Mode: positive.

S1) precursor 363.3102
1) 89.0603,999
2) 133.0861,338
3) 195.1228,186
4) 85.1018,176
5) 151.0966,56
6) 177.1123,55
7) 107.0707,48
Ion formula C20H43O5+; adduct and structure open. Class: Organooxygen compounds. Estimated probability 1.00. Eluted at 650 s.
Peak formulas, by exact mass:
195.1228: C8H19O5+
151.0966: C6H15O4+
107.0707: C4H11O3+
85.1018: C6H13+

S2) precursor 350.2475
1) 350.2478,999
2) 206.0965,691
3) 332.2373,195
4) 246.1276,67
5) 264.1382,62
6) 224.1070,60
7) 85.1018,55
Ion formula C24H32NO+; adduct and structure open. Estimated probability 0.99. Eluted at 669 s.
Peak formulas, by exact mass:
350.2478: C24H32NO+ precursor
332.2373: C24H30N+ loss of H2O
264.1382: C18H18NO+ loss of C6H14
224.1070: C15H14NO+
206.0965: C15H12N+
85.1018: C6H13+

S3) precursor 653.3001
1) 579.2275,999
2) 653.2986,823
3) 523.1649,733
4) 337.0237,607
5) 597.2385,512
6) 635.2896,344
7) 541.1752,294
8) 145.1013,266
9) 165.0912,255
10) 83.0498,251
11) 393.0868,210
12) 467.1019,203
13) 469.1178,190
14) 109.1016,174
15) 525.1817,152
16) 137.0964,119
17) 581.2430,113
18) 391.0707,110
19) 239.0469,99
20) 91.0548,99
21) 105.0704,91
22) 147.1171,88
Level 4: C38H45F3O4P+. Eluted at 635 s.
Peak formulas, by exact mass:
653.2986: C38H45F3O4P+ precursor
635.2896: C38H43F3O3P+ loss of H2O
597.2385: C34H37F3O4P+ loss of C4H8
581.2430: C34H37F3O3P+ loss of C4H8O
579.2275: C34H35F3O3P+ loss of C4H10O
541.1752: C30H29F3O4P+
525.1817: C30H29F3O3P+
523.1649: C30H27F3O3P+
469.1178: C26H21F3O3P+
467.1019: C26H19F3O3P+
239.0469: C11H12O4P+
147.1171: C11H15+
145.1013: C11H13+
137.0964: C9H13O+
109.1016: C8H13+
83.0498: C5H7O+

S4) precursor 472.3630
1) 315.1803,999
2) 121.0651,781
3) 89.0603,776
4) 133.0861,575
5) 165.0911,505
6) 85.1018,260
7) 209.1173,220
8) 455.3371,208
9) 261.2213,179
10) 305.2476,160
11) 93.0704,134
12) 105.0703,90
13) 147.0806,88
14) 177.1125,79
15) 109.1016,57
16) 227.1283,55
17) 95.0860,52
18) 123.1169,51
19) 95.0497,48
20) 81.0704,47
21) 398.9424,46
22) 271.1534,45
Ion formula C26H50NO6+; adduct and structure open. Class: Benzene and substituted derivatives. Estimated probability 1.00. Eluted at 648 s.
Peak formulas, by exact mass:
455.3371: C26H47O6+ loss of NH3
315.1803: C16H27O6+
227.1283: C12H19O4+
209.1173: C12H17O3+
165.0911: C10H13O2+
147.0806: C10H11O+
123.1169: C9H15+
121.0651: C8H9O+
109.1016: C8H13+
105.0703: C8H9+
95.0860: C7H11+
95.0497: C6H7O+
93.0704: C7H9+
85.1018: C6H13+
81.0704: C6H9+

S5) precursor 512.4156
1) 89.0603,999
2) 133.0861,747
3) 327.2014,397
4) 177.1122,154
C26H58NO8+; most likely C26H54O8 as [M+NH4]+. No structure assigned. Class: Organooxygen compounds. Estimated probability 0.96. Eluted at 645 s.
Chance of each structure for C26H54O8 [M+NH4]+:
Dodecylheptaglycol, CCCCCCCCCCCCOCCOCCOCCOCCOCCOCCOCCO (30%)
CCCCCCCCCCC(C)OCCOCCOCCOCCOCCOCCOCCO (in silico) (5%)
something else (65%)
Peak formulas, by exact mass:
327.2014: C14H31O8+
177.1122: C8H17O4+
133.0861: C6H13O3+
89.0603: C4H9O2+

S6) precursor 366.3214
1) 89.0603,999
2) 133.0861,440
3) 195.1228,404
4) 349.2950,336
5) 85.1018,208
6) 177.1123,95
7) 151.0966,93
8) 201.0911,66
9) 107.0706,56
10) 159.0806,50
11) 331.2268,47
C19H44NO5+; most likely C19H40O5 as [M+NH4]+. No structure assigned. Class: Organooxygen compounds. Estimated probability 0.98. Eluted at 637 s.
Chance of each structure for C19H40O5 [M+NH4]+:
2-[2-[2-(2-undecoxyethoxy)ethoxy]ethoxy]ethanol, CCCCCCCCCCCOCCOCCOCCOCCO (49%)
something else (51%)
Peak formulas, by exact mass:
349.2950: C19H41O5+ loss of NH3
195.1228: C8H19O5+
151.0966: C6H15O4+
107.0706: C4H11O3+
85.1018: C6H13+

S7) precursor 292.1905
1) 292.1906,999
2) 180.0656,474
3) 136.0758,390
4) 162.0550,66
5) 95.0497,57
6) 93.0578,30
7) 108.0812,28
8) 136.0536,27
C17H26NO3+; most likely C17H25NO3 as [M+H]+. No structure assigned. Class: Benzene and substituted derivatives. Estimated probability 0.97. Eluted at 634 s.
Chance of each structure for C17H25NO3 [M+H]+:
octyl 4-acetamidobenzoate, CCCCCCCCOC(=O)c1ccc(NC(C)=O)cc1 (in silico) (14%)
CCCCCCCCOC(=O)c1ccc(N(C)C=O)cc1 (in silico) (5%)
something else (81%)
Peak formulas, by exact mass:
292.1906: C17H26NO3+ precursor
180.0656: C9H10NO3+
162.0550: C9H8NO2+
136.0758: C8H10NO+
108.0812: C7H10N+
95.0497: C6H7O+

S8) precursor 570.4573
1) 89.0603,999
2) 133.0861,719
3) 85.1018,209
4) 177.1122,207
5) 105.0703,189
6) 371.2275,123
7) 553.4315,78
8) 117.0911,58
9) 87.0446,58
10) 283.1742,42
Level 3: related to the [M+NH4]+ ion of Polidocanol, CCCCCCCCCCCCOCCOCCOCCOCCOCCOCCOCCOCCOCCO, with -CH2O (-30.0106 Da). That gives C29H60O9 ([M+NH4]+). The formula is firmer than the structure. Eluted at 653 s.
Peak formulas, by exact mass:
553.4315: C29H61O9+ loss of NH3
371.2275: C16H35O9+
177.1122: C8H17O4+
133.0861: C6H13O3+
117.0911: C6H13O2+
89.0603: C4H9O2+
87.0446: C4H7O2+
85.1018: C6H13+

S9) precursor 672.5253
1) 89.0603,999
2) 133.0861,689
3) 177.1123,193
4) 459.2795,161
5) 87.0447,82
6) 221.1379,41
C34H74NO11+; most likely C34H70O11 as [M+NH4]+. No structure assigned. Class: Organooxygen compounds. Estimated probability 0.93. Eluted at 668 s.
Chance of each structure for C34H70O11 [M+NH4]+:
CCCCCCCCCCCCCCOCCOCCOCCOCCOCCOCCOCCOCCOCCOCCO (28%)
CCCCCCCCCCCCC(C)OCCOCCOCCOCCOCCOCCOCCOCCOCCOCCO (in silico) (5%)
something else (67%)
Peak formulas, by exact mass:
177.1123: C8H17O4+
133.0861: C6H13O3+
89.0603: C4H9O2+
87.0447: C4H7O2+

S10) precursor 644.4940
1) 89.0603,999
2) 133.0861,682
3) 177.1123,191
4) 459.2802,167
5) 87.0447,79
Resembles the [M+NH4]+ spectrum of Polidocanol (CCCCCCCCCCCCOCCOCCOCCOCCOCCOCCOCCOCCOCCO, m/z 600.4681); the precursor differs by +C2H4O. Likely C32H66O11, observed as [M+NH4]+. The link is tentative. Eluted at 642 s.
Peak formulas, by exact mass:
459.2802: C20H43O11+
177.1123: C8H17O4+
133.0861: C6H13O3+
89.0603: C4H9O2+
87.0447: C4H7O2+

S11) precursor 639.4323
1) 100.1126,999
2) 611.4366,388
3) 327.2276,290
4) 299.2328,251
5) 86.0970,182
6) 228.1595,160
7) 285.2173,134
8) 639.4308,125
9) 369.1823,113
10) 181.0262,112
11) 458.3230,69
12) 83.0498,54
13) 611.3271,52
C33H59N4O8+; most likely C33H58N4O8 as [M+H]+. No structure assigned. Class: Peptidomimetics. Estimated probability 0.98. Eluted at 656 s.
Chance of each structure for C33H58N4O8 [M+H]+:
Sporidesmolide-I, CC(C)CC1N=C(O)C(C(C)C)N=C(O)C(C(C)C)OC(=O)C(CC(C)C)N(C)C(=O)C(C(C)C)N=C(O)C(C(C)C)OC1=O (30%)
CC(C)CC1NC(=O)C(C(C)C)NC(=O)CC(C)COC(=O)C(CC(C)C)N(C)C(=O)C(C(C)C)NC(=O)C(C(C)C)OC1=O (15%)
something else (55%)
Peak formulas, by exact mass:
639.4308: C33H59N4O8+ precursor
458.3230: C23H44N3O6+
285.2173: C15H29N2O3+
228.1595: C12H22NO3+
100.1126: C6H14N+
86.0970: C5H12N+
83.0498: C5H7O+

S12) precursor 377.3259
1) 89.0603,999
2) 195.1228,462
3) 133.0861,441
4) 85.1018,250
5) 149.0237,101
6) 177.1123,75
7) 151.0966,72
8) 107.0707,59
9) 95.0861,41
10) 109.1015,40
Ion formula C21H45O5+; adduct and structure open. Class: Organooxygen compounds. Estimated probability 1.00. Eluted at 657 s.
Peak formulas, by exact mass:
195.1228: C8H19O5+
151.0966: C6H15O4+
109.1015: C8H13+
107.0707: C4H11O3+
95.0861: C7H11+
85.1018: C6H13+

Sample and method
Study organism: Lingulodinium
Acquired on: Q Exactive
Method: positive mode
Setting: coastal pier, red tide bloom
Material: sea spray aerosol (PPL extracted)
Dataset: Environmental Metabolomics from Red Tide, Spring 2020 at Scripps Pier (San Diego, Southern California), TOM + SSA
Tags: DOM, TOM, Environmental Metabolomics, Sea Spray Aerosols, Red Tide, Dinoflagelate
